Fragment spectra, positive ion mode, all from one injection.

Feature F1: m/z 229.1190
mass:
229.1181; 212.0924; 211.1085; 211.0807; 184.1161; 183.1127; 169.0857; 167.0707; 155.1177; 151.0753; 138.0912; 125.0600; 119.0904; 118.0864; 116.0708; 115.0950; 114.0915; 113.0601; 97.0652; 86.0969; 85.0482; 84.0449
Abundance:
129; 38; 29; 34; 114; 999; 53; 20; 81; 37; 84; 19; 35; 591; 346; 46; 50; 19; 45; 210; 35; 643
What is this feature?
C10H16N2O4, [M+H]+: Pyroglutamylvaline or an isomer (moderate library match). CC(C)C(NC(=O)C1CCC(=O)N1)C(=O)O. Compound class: Organic acids and derivatives / Carboxylic acids and derivatives. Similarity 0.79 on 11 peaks. RT 61 s.
Fragment ions: 84.0449: C4H6NO+; 86.0969: C5H12N+; 116.0708: C5H10NO2+; 118.0864: C5H12NO2+; 138.0912: C8H12NO+ loss of C2H5NO3; 155.1177: C8H15N2O+ loss of C2H2O3; 183.1127: C9H15N2O2+ loss of CH2O2; 211.1085: C10H15N2O3+ loss of H2O; 229.1181: C10H17N2O4+ (precursor)

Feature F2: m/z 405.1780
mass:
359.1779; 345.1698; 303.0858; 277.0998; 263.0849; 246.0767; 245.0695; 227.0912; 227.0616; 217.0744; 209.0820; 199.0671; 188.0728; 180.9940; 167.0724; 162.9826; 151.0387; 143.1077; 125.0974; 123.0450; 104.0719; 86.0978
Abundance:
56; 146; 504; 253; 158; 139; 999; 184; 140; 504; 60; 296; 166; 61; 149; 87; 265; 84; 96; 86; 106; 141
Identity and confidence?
Unknown. RT 61 s.

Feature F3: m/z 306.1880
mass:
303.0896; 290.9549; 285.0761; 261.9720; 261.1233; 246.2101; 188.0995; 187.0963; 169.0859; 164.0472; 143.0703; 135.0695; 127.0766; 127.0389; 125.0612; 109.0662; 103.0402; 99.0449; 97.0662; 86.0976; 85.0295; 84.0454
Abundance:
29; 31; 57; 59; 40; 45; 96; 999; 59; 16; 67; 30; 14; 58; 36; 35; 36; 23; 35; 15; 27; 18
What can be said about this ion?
The ion is C12H29NNaO6+. Another ion of the same compound would help confirm this. Estimated probability 0.96. RT 63 s.
Fragment ions: 127.0389: C6H7O3+; 143.0703: C7H11O3+; 169.0859: C9H13O3+; 187.0963: C9H15O4+

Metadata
Source given for the study: environmental samples
Instrument: Q Exactive
Extract: 50% ethanol swab
Setting: roommates apartment
Material: surface swab
Dataset: MS Human Habitat Group 4
Tags: Room, floor, furniture, environment
Accession: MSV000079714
